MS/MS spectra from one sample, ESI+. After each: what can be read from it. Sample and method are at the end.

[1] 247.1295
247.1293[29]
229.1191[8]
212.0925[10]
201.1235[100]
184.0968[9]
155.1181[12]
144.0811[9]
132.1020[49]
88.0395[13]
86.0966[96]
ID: Ion C10H19N2O5+, likely [M+H]+ of C10H18N2O5; structure open. Confidence 0.96. RT 1.0 min.
Annotated peaks: m/z 86.0966 C5H12N+; m/z 88.0395 C3H6NO2+; m/z 132.1020 C6H14NO2+; m/z 155.1181 C8H15N2O+ (loss of C2H4O4); m/z 184.0968 C9H14NO3+ (loss of CH5NO2); m/z 201.1235 C9H17N2O3+ (loss of CH2O2); m/z 212.0925 C10H14NO4+ (loss of H2O + NH3); m/z 229.1191 C10H17N2O4+ (loss of H2O); m/z 247.1293 C10H19N2O5+ (precursor)
Ranked candidates for C10H18N2O5 [M+H]+: beta-Aspartylleucine, CC(C)CC(NC(=O)CC(N)C(=O)O)C(=O)O (0.43); Asp-Ile, CCC(C)C(NC(=O)C(N)CC(=O)O)C(=O)O (0.03); other (0.54)

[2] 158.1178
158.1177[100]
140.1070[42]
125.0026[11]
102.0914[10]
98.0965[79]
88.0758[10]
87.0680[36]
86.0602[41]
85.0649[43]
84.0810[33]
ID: Ion C8H16NO2+, likely [M+H]+ of C8H15NO2; structure open. Confidence 0.79. RT 1.0 min.
Annotated peaks: m/z 84.0810 C5H10N+ (loss of C3H6O2); m/z 85.0649 C5H9O+ (loss of C3H7NO); m/z 86.0602 C4H8NO+ (loss of C4H8O); m/z 88.0758 C4H10NO+ (loss of C4H6O); m/z 98.0965 C6H12N+ (loss of C2H4O2); m/z 102.0914 C5H12NO+ (loss of C3H4O); m/z 140.1070 C8H14NO+ (loss of H2O); m/z 158.1177 C8H16NO2+ (precursor)

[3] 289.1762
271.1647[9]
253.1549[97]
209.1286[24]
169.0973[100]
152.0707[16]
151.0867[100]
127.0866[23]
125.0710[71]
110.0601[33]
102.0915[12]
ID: Ion C13H25N2O5+, likely [M+H]+ of C13H24N2O5; structure open. Class: Organooxygen compounds. Confidence 0.99. RT 1.0 min.
Annotated peaks: m/z 102.0915 C5H12NO+; m/z 110.0601 C6H8NO+; m/z 125.0710 C6H9N2O+; m/z 127.0866 C6H11N2O+; m/z 151.0867 C8H11N2O+; m/z 152.0707 C8H10NO2+; m/z 169.0973 C8H13N2O2+; m/z 209.1286 C11H17N2O2+ (loss of C2H8O3); m/z 253.1549 C13H21N2O3+ (loss of 2 H2O); m/z 271.1647 C13H23N2O4+ (loss of H2O)

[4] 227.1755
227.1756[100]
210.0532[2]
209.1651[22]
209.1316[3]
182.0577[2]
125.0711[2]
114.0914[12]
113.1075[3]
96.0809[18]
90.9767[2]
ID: The ion is C12H23N2O2+. Confidence 1.00. RT 1.0 min.
Annotated peaks: m/z 96.0809 C6H10N+; m/z 113.1075 C6H13N2+; m/z 114.0914 C6H12NO+; m/z 125.0711 C6H9N2O+; m/z 209.1651 C12H21N2O+ (loss of H2O); m/z 227.1756 C12H23N2O2+ (precursor)

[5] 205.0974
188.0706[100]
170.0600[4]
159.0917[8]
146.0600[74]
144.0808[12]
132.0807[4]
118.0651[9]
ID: [M+H]+, C11H12N2O2, NC(Cc1c[nH]c2ccccc12)C(=O)O, Tryptophan [level 2] Ambiguous: O=C(O)CNCc1c[nH]c2ccccc12 fits too. Class: Organoheterocyclic compounds > Indoles and derivatives. RT 1.1 min.
Annotated peaks: m/z 118.0651 C8H8N+ (loss of C3H5NO2); m/z 132.0807 C9H10N+ (loss of C2H3NO2); m/z 144.0808 C10H10N+ (loss of CH3NO2); m/z 146.0600 C9H8NO+ (loss of C2H5NO); m/z 159.0917 C10H11N2+ (loss of CH2O2); m/z 170.0600 C11H8NO+ (loss of H2O + NH3); m/z 188.0706 C11H10NO2+ (loss of NH3)

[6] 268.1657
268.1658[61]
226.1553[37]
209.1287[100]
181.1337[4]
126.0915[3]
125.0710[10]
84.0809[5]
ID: Ion C13H22N3O3+, likely [M+H]+ of C13H21N3O3; structure open. Class: Carboxylic acids and derivatives. Confidence 0.95. RT 1.1 min.
Annotated peaks: m/z 84.0809 C5H10N+; m/z 125.0710 C6H9N2O+; m/z 209.1287 C11H17N2O2+ (loss of C2H5NO); m/z 226.1553 C11H20N3O2+ (loss of C2H2O); m/z 268.1658 C13H22N3O3+ (precursor)
Ranked candidates for C13H21N3O3 [M+H]+: CC(=O)NCCCCC1NC(=O)C2CCCN2C1=O (in silico) (0.21); other (0.79)

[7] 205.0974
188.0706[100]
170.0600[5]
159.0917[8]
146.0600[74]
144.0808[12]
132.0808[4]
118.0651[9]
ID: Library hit: Tryptophan; C11H12N2O2; [M+H]+; NC(Cc1c[nH]c2ccccc12)C(=O)O. Could also be O=C(O)CNCc1c[nH]c2ccccc12. Compound class: Organoheterocyclic compounds / Indoles and derivatives. RT 1.2 min.
Annotated peaks: m/z 118.0651 C8H8N+ (loss of C3H5NO2); m/z 132.0808 C9H10N+ (loss of C2H3NO2); m/z 144.0808 C10H10N+ (loss of CH3NO2); m/z 146.0600 C9H8NO+ (loss of C2H5NO); m/z 159.0917 C10H11N2+ (loss of CH2O2); m/z 170.0600 C11H8NO+ (loss of H2O + NH3); m/z 188.0706 C11H10NO2+ (loss of NH3)

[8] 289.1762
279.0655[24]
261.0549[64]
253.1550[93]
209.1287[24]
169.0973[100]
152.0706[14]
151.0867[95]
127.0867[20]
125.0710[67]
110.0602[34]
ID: Ion C13H25N2O5+, likely [M+H]+ of C13H24N2O5; structure open. Class: Organooxygen compounds. Confidence 0.97. RT 1.2 min.
Annotated peaks: m/z 110.0602 C6H8NO+; m/z 125.0710 C6H9N2O+; m/z 127.0867 C6H11N2O+; m/z 151.0867 C8H11N2O+; m/z 152.0706 C8H10NO2+; m/z 169.0973 C8H13N2O2+; m/z 209.1287 C11H17N2O2+ (loss of C2H8O3); m/z 253.1550 C13H21N2O3+ (loss of 2 H2O)

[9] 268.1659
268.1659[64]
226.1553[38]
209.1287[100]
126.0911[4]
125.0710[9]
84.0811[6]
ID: Ion C13H22N3O3+, likely [M+H]+ of C13H21N3O3; structure open. Class: Carboxylic acids and derivatives. Confidence 0.95. RT 1.2 min.
Annotated peaks: m/z 84.0811 C5H10N+; m/z 125.0710 C6H9N2O+; m/z 209.1287 C11H17N2O2+ (loss of C2H5NO); m/z 226.1553 C11H20N3O2+ (loss of C2H2O); m/z 268.1659 C13H22N3O3+ (precursor)
Ranked candidates for C13H21N3O3 [M+H]+: CC(=O)NCCCCC1NC(=O)C2CCCN2C1=O (in silico) (0.21); other (0.79)

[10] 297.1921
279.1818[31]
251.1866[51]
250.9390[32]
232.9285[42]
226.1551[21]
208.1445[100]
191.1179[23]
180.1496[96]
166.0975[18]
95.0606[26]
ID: Ion C14H25N4O3+, likely [M+H]+ of C14H24N4O3; structure open. Class: Carboxylic acids and derivatives. Confidence 0.86. RT 1.2 min.
Annotated peaks: m/z 95.0606 C5H7N2+; m/z 166.0975 C8H12N3O+; m/z 180.1496 C10H18N3+; m/z 191.1179 C11H15N2O+; m/z 208.1445 C11H18N3O+ (loss of C3H7NO2); m/z 226.1551 C11H20N3O2+ (loss of C3H5NO); m/z 251.1866 C13H23N4O+ (loss of CH2O2); m/z 279.1818 C14H23N4O2+ (loss of H2O)

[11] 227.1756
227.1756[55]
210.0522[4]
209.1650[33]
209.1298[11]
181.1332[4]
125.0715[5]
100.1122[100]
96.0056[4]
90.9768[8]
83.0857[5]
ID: The ion is C12H23N2O2+. Confidence 1.00. RT 1.3 min.
Annotated peaks: m/z 83.0857 C6H11+; m/z 100.1122 C6H14N+; m/z 125.0715 C6H9N2O+; m/z 209.1650 C12H21N2O+ (loss of H2O); m/z 227.1756 C12H23N2O2+ (precursor)

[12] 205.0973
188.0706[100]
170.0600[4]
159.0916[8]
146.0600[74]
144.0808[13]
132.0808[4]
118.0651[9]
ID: [M+H]+ of Tryptophan (C11H12N2O2); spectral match. NC(Cc1c[nH]c2ccccc12)C(=O)O The spectrum does not separate it from O=C(O)CNCc1c[nH]c2ccccc12. Belongs to Organoheterocyclic compounds / Indoles and derivatives. RT 1.3 min.
Annotated peaks: m/z 118.0651 C8H8N+ (loss of C3H5NO2); m/z 132.0808 C9H10N+ (loss of C2H3NO2); m/z 144.0808 C10H10N+ (loss of CH3NO2); m/z 146.0600 C9H8NO+ (loss of C2H5NO); m/z 159.0916 C10H11N2+ (loss of CH2O2); m/z 170.0600 C11H8NO+ (loss of H2O + NH3); m/z 188.0706 C11H10NO2+ (loss of NH3)

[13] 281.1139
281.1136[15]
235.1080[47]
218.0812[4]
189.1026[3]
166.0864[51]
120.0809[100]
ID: Tentative: Asp-Phe (C13H16N2O5, [M+H]+), NC(CC(=O)O)C(O)=NC(Cc1ccccc1)C(=O)O, or a close isomer. Belongs to Organic acids and derivatives / Carboxylic acids and derivatives. RT 1.3 min.
Annotated peaks: m/z 120.0809 C8H10N+; m/z 166.0864 C9H12NO2+; m/z 235.1080 C12H15N2O3+ (loss of CH2O2); m/z 281.1136 C13H17N2O5+ (precursor)

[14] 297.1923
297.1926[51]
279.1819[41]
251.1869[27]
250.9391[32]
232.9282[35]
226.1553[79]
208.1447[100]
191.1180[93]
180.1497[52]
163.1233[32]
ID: Ion C14H25N4O3+, likely [M+H]+ of C14H24N4O3; structure open. Class: Carboxylic acids and derivatives. Confidence 0.83. RT 1.3 min.
Annotated peaks: m/z 163.1233 C10H15N2+; m/z 180.1497 C10H18N3+; m/z 191.1180 C11H15N2O+; m/z 208.1447 C11H18N3O+ (loss of C3H7NO2); m/z 226.1553 C11H20N3O2+ (loss of C3H5NO); m/z 251.1869 C13H23N4O+ (loss of CH2O2); m/z 279.1819 C14H23N4O2+ (loss of H2O); m/z 297.1926 C14H25N4O3+ (precursor)

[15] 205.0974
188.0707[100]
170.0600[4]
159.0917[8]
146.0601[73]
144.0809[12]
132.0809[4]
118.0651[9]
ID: Tryptophan, C11H12N2O2, [M+H]+, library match (level 2). SMILES NC(Cc1c[nH]c2ccccc12)C(=O)O Could also be O=C(O)CNCc1c[nH]c2ccccc12. (Organoheterocyclic compounds / Indoles and derivatives). RT 1.3 min.
Annotated peaks: m/z 118.0651 C8H8N+ (loss of C3H5NO2); m/z 132.0809 C9H10N+ (loss of C2H3NO2); m/z 144.0809 C10H10N+ (loss of CH3NO2); m/z 146.0601 C9H8NO+ (loss of C2H5NO); m/z 159.0917 C10H11N2+ (loss of CH2O2); m/z 170.0600 C11H8NO+ (loss of H2O + NH3); m/z 188.0707 C11H10NO2+ (loss of NH3)

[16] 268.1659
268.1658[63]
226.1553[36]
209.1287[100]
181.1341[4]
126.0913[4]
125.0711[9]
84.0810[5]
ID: Ion C13H22N3O3+, likely [M+H]+ of C13H21N3O3; structure open. Class: Carboxylic acids and derivatives. Confidence 0.95. RT 1.4 min.
Annotated peaks: m/z 84.0810 C5H10N+; m/z 125.0711 C6H9N2O+; m/z 209.1287 C11H17N2O2+ (loss of C2H5NO); m/z 226.1553 C11H20N3O2+ (loss of C2H2O); m/z 268.1658 C13H22N3O3+ (precursor)
Ranked candidates for C13H21N3O3 [M+H]+: CC(=O)NCCCCC1NC(=O)C2CCCN2C1=O (in silico) (0.21); other (0.79)

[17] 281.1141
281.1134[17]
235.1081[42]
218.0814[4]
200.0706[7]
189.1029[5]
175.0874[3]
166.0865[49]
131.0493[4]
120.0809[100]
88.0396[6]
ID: [M+H]+, C13H16N2O5, NC(CC(=O)O)C(O)=NC(Cc1ccccc1)C(=O)O, Asp-Phe [level 2]. Class: Organic acids and derivatives / Carboxylic acids and derivatives. RT 1.4 min.
Annotated peaks: m/z 88.0396 C3H6NO2+; m/z 120.0809 C8H10N+ phenylalanine immonium; m/z 131.0493 C9H7O+; m/z 166.0865 C9H12NO2+; m/z 175.0874 C10H11N2O+; m/z 200.0706 C12H10NO2+ (loss of CH7NO3); m/z 235.1081 C12H15N2O3+ (loss of CH2O2); m/z 281.1134 C13H17N2O5+ (precursor)

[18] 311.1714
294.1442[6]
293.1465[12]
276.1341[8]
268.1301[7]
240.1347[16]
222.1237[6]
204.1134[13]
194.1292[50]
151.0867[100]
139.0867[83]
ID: Tentative composition C14H23N4O4+. This ion alone may not settle the call. Confidence 0.86. RT 1.4 min.
Annotated peaks: m/z 139.0867 C7H11N2O+; m/z 151.0867 C8H11N2O+; m/z 194.1292 C10H16N3O+; m/z 204.1134 C11H14N3O+; m/z 222.1237 C11H16N3O2+ (loss of C3H7NO2); m/z 240.1347 C11H18N3O3+ (loss of C3H5NO); m/z 268.1301 C12H18N3O4+ (loss of C2H5N); m/z 276.1341 C14H18N3O3+ (loss of H2O + NH3); m/z 294.1442 C14H20N3O4+ (loss of NH3)

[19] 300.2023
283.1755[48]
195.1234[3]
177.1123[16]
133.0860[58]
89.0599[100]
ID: Hexaethylene glycol, OCCOCCOCCOCCOCCOCCO; C12H26O7, [M+NH4]+. No standard was run. Class: Organooxygen compounds. Confidence 0.95. RT 1.5 min.
Annotated peaks: m/z 89.0599 C4H9O2+ (piece *CCOCCO); m/z 133.0860 C6H13O3+ (piece *CCOCCOCCO); m/z 283.1755 C12H27O7+ (loss of NH3)
Ranked candidates for C12H26O7 [M+NH4]+: Hexaethylene glycol, OCCOCCOCCOCCOCCOCCO (0.95); other (0.05)

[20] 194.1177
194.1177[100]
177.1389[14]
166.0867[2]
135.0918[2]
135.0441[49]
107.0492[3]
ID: The ion is C11H16NO2+. Confidence 1.00. RT 1.6 min.
Annotated peaks: m/z 107.0492 C7H7O+ (loss of C4H9NO); m/z 135.0441 C8H7O2+ (loss of C3H9N); m/z 194.1177 C11H16NO2+ (precursor)

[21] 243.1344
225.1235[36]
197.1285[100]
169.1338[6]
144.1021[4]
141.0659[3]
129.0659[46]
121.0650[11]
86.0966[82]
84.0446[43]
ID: Ion C11H19N2O4+, likely [M+H]+ of C11H18N2O4; structure open. Class: Carboxylic acids and derivatives. Confidence 0.84. RT 1.7 min.
Annotated peaks: m/z 84.0446 C4H6NO+; m/z 86.0966 C5H12N+; m/z 121.0650 C8H9O+; m/z 129.0659 C5H9N2O2+; m/z 169.1338 C9H17N2O+ (loss of C2H2O3); m/z 197.1285 C10H17N2O2+ (loss of CH2O2); m/z 225.1235 C11H17N2O3+ (loss of H2O)
Ranked candidates for C11H18N2O4 [M+H]+: 3-(5-butan-2-yl-3,6-dioxopiperazin-2-yl)propanoic acid, CCC(C)C1NC(=O)C(CCC(=O)O)NC1=O (0.07); PyroglutamylIsoleucine, CCC(C)C(NC(=O)C1CCC(=O)N1)C(=O)O (0.06); Pyroglutamylleucine, CC(C)CC(NC(=O)C1CCC(=O)N1)C(=O)O (0.05); other (0.82)

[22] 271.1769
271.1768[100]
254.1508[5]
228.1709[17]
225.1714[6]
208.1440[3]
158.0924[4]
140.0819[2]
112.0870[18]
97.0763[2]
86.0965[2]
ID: Ion C12H23N4O3+, likely [M+H]+ of C12H22N4O3; structure open. Class: Carboxylic acids and derivatives. Confidence 0.86. RT 1.7 min.
Annotated peaks: m/z 86.0965 C5H12N+; m/z 97.0763 C5H9N2+; m/z 112.0870 C5H10N3+; m/z 140.0819 C6H10N3O+; m/z 158.0924 C6H12N3O2+; m/z 208.1440 C11H18N3O+ (loss of CH5NO2); m/z 225.1714 C11H21N4O+ (loss of CH2O2); m/z 228.1709 C11H22N3O2+ (loss of HNCO); m/z 254.1508 C12H20N3O3+ (loss of NH3); m/z 271.1768 C12H23N4O3+ (precursor)

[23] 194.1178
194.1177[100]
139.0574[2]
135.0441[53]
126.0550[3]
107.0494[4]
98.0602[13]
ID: The ion is C11H16NO2+. Confidence 1.00. RT 1.8 min.
Annotated peaks: m/z 98.0602 C5H8NO+ (loss of C6H8O); m/z 107.0494 C7H7O+ (loss of C4H9NO); m/z 126.0550 C6H8NO2+ (loss of C5H8); m/z 135.0441 C8H7O2+ (loss of C3H9N); m/z 194.1177 C11H16NO2+ (precursor)
Ranked candidates for C11H16NO2 [M]+: (4-carboxyphenyl)methyl-trimethylazanium, C[N+](C)(C)Cc1ccc(C(=O)O)cc1 (0.30); other (0.70)

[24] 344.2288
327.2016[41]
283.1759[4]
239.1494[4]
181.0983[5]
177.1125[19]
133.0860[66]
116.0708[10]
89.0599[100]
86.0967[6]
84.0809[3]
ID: heptaethylene glycol, OCCOCCOCCOCCOCCOCCOCCO; C14H30O8, [M+NH4]+. No standard was run. Class: Organooxygen compounds. Confidence 0.95. RT 1.8 min.
Annotated peaks: m/z 89.0599 C4H9O2+ (piece *CCOCCO); m/z 133.0860 C6H13O3+ (piece *CCOCCOCCO); m/z 177.1125 C8H17O4+ (piece *CCOCCOCCOCCO); m/z 239.1494 C10H23O6+ (piece *OCCOCCOCCOCCOCCO); m/z 283.1759 C12H27O7+ (piece *OCCOCCOCCOCCOCCOCCO); m/z 327.2016 C14H31O8+ (loss of NH3)
Ranked candidates for C14H30O8 [M+NH4]+: heptaethylene glycol, OCCOCCOCCOCCOCCOCCOCCO (0.95); other (0.05)

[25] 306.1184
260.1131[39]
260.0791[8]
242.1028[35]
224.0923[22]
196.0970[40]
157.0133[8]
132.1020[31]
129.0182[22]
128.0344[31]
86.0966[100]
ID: The ion is C12H20NO8+. Class: Carboxylic acids and derivatives. Confidence 1.00. RT 1.8 min.
Annotated peaks: m/z 86.0966 C5H12N+; m/z 128.0344 C5H6NO3+; m/z 129.0182 C5H5O4+; m/z 132.1020 C6H14NO2+; m/z 157.0133 C6H5O5+; m/z 196.0970 C10H14NO3+; m/z 224.0923 C11H14NO4+ (loss of CH6O4); m/z 242.1028 C11H16NO5+ (loss of CH2O2 + H2O); m/z 260.1131 C11H18NO6+ (loss of CH2O2)

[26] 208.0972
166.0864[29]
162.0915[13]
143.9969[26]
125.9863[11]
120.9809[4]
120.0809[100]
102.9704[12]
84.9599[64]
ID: N-acetylphenylalanine, CC(=O)NC(Cc1ccccc1)C(=O)O; C11H13NO3, [M+H]+. No standard was run. Class: Carboxylic acids and derivatives. Confidence 0.93. RT 2.4 min.
Annotated peaks: m/z 120.0809 C8H10N+ phenylalanine immonium; m/z 162.0915 C10H12NO+ (loss of CH2O2); m/z 166.0864 C9H12NO2+ (loss of C2H2O)
Ranked candidates for C11H13NO3 [M+H]+: N-acetylphenylalanine, CC(=O)NC(Cc1ccccc1)C(=O)O (0.93); other (0.07)

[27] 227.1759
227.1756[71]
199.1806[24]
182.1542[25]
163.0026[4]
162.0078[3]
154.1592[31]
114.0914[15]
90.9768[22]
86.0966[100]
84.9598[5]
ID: Ion C12H23N2O2+, likely [M+H]+ of C12H22N2O2; structure open. Class: Carboxylic acids and derivatives. Confidence 0.96. RT 2.9 min.
Annotated peaks: m/z 86.0966 C5H12N+; m/z 114.0914 C6H12NO+; m/z 154.1592 C10H20N+ (loss of C2H3NO2); m/z 182.1542 C11H20NO+ (loss of CH3NO); m/z 199.1806 C11H23N2O+ (loss of CO); m/z 227.1756 C12H23N2O2+ (precursor)
Ranked candidates for C12H22N2O2 [M+H]+: Cyclo(L-leucyl-leucyl), CC(C)CC1NC(=O)C(CC(C)C)NC1=O (0.51); Cyclo-(Leu-Ile), CCC(C)C1N=C(O)C(CC(C)C)N=C1O (0.04); other (0.45)

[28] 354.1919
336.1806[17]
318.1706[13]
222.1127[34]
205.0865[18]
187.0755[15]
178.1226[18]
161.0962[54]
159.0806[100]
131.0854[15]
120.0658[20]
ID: Ion C18H28NO6+, likely [M+H]+ of C18H27NO6; structure open. Confidence 0.76. RT 3.2 min.
Annotated peaks: m/z 120.0658 C4H10NO3+; m/z 131.0854 C10H11+; m/z 159.0806 C11H11O+; m/z 161.0962 C11H13O+; m/z 178.1226 C11H16NO+; m/z 187.0755 C12H11O2+; m/z 205.0865 C12H13O3+; m/z 222.1127 C12H16NO3+; m/z 318.1706 C18H24NO4+ (loss of 2 H2O); m/z 336.1806 C18H26NO5+ (loss of H2O)

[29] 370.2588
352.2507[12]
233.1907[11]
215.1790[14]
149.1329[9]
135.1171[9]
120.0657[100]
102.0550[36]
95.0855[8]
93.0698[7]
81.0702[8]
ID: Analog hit: FA 16:1 amide of threonine | [M+H]+ | delta +13.9793 | +O -H2. Formula C20H35NO5, [M+H]+. Most simply CH2 oxidized to a carbonyl, position undetermined. The link is tentative. RT 3.4 min.
Annotated peaks: m/z 81.0702 C6H9+; m/z 93.0698 C7H9+; m/z 95.0855 C7H11+; m/z 102.0550 C4H8NO2+; m/z 120.0657 C4H10NO3+; m/z 135.1171 C10H15+; m/z 149.1329 C11H17+; m/z 233.1907 C16H25O+

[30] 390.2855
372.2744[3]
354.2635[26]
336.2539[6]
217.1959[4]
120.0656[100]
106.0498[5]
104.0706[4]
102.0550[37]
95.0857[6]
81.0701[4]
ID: Ion C20H40NO6+, likely [M+H]+ of C20H39NO6; structure open. Confidence 0.93. RT 3.4 min.
Annotated peaks: m/z 95.0857 C7H11+; m/z 102.0550 C4H8NO2+; m/z 106.0498 C3H8NO3+; m/z 120.0656 C4H10NO3+; m/z 336.2539 C20H34NO3+ (loss of 3 H2O); m/z 354.2635 C20H36NO4+ (loss of 2 H2O)

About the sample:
Sample origin: Bacillus subtilis
MS platform: Q Exactive
Study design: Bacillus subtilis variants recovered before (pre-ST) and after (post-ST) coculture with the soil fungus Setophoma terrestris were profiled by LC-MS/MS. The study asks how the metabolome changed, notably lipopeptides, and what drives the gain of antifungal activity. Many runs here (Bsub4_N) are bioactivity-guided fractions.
Preparation in this study: Cells grown in LB, quenched in cold methanol, sonicated, dried, resuspended in 50% methanol with 1% formic acid. Q Exactive, C18 Kinetex column, water/acetonitrile with formic acid gradient, positive mode data-dependent MS/MS.
Data set: Bacillus-Fungus interaction IV
Tags: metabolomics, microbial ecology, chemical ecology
